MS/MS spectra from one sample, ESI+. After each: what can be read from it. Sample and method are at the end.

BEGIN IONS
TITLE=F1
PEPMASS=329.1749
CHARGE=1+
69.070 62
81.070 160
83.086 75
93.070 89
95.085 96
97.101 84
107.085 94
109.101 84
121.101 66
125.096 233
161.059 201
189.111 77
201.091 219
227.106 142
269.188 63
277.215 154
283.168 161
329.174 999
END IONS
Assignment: Composition C20H25O4+; not identified further. Estimated probability 0.99. Observed at 6.5 min.
Annotated peaks: 69.070 = C5H9+ | 81.070 = C6H9+ | 83.086 = C6H11+ | 93.070 = C7H9+ | 95.085 = C7H11+ | 97.101 = C7H13+ | 107.085 = C8H11+ | 109.101 = C8H13+ | 121.101 = C9H13+ | 125.096 = C8H13O+ | 161.059 = C10H9O2+ | 189.111 = C9H17O4+ | 201.091 = C13H13O2+ | 227.106 = C15H15O2+ | 283.168 = C19H23O2+ (loss of CH2O2) | 329.174 = C20H25O4+ (precursor)

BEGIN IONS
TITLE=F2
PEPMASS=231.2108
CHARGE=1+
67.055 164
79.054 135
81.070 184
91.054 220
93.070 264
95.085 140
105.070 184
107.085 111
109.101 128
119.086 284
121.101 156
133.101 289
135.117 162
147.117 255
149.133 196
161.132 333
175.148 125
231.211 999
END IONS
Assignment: Composition C17H27+; not identified further. Estimated probability 1.00. Observed at 6.6 min.
Annotated peaks: 67.055 = C5H7+ | 79.054 = C6H7+ | 81.070 = C6H9+ | 91.054 = C7H7+ | 93.070 = C7H9+ | 95.085 = C7H11+ | 105.070 = C8H9+ | 107.085 = C8H11+ | 109.101 = C8H13+ | 119.086 = C9H11+ | 121.101 = C9H13+ | 133.101 = C10H13+ (loss of C7H14) | 135.117 = C10H15+ (loss of C7H12) | 147.117 = C11H15+ (loss of C6H12) | 149.133 = C11H17+ (loss of C6H10) | 161.132 = C12H17+ (loss of C5H10) | 175.148 = C13H19+ (loss of C4H8) | 231.211 = C17H27+ (precursor)

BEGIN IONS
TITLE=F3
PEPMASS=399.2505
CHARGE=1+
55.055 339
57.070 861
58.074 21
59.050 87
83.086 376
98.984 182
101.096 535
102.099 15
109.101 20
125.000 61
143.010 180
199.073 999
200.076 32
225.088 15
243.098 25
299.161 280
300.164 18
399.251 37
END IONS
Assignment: Tri(butoxyethyl)phosphate, CCCCOCCOP(=O)(OCCOCCCC)OCCOCCCC; C18H39O7P, [M+H]+. No standard was run. Estimated probability 0.97. Observed at 6.6 min.
Annotated peaks: 55.055 = C4H7+ | 57.070 = C4H9+ | 59.050 = C3H7O+ | 83.086 = C6H11+ | 98.984 = H4O4P+ | 101.096 = C6H13O+ | 125.000 = C2H6O4P+ | 143.010 = C2H8O5P+ | 199.073 = C6H16O5P+ | 299.161 = C12H28O6P+ | 399.251 = C18H40O7P+ (precursor)
Structure candidates for C18H39O7P [M+H]+, most likely first: Tri(butoxyethyl)phosphate, CCCCOCCOP(=O)(OCCOCCCC)OCCOCCCC (0.97) | other (0.03)

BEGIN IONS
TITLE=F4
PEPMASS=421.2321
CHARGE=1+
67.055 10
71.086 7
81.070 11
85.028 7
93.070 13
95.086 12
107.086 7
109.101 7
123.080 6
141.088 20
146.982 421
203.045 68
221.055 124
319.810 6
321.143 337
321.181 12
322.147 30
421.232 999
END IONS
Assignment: Likely formula C18H39O7P ([M+Na]+, ion C18H39NaO7P+). Estimated probability 0.99. Observed at 6.6 min.
Annotated peaks: 141.088 = C6H14NaO2+ | 146.982 = C2H5NaO4P+ | 203.045 = C6H13NaO4P+ | 221.055 = C6H15NaO5P+ | 321.143 = C12H27NaO6P+ | 421.232 = C18H39NaO7P+ (precursor)
Structure candidates for C18H39O7P [M+Na]+, most likely first: Tri(butoxyethyl)phosphate, CCCCOCCOP(=O)(OCCOCCCC)OCCOCCCC (0.17) | other (0.83)

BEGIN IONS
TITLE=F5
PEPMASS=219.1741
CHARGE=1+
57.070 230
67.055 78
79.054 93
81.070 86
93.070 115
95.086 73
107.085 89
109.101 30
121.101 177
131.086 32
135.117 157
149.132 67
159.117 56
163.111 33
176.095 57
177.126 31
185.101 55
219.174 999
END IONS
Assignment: Composition C15H23O+; not identified further. Estimated probability 1.00. Observed at 6.6 min.
Annotated peaks: 57.070 = C4H9+ | 67.055 = C5H7+ | 79.054 = C6H7+ | 81.070 = C6H9+ | 93.070 = C7H9+ | 95.086 = C7H11+ | 107.085 = C8H11+ | 109.101 = C8H13+ | 121.101 = C9H13+ (loss of C6H10O) | 131.086 = C10H11+ (loss of C5H12O) | 135.117 = C10H15+ (loss of C5H8O) | 149.132 = C11H17+ (loss of C4H6O) | 159.117 = C12H15+ (loss of C3H8O) | 163.111 = C11H15O+ (loss of C4H8) | 219.174 = C15H23O+ (precursor)

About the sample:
Source given for the study: C57BL/6N
Instrument: Q Exactive
Preparation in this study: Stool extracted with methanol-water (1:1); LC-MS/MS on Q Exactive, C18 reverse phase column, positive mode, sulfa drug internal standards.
This injection: time: surgery; latitude and longitude as deposited: 42.06 N, 87.67 W; method: C18 reverse phase, positive mode, Q Exactive; material: rodent bedding; extract: methanol-water (1:1)
Study: ONR Primary - Stool
Keywords: sleep, GNPS, ONR, Stool, Metabolomics
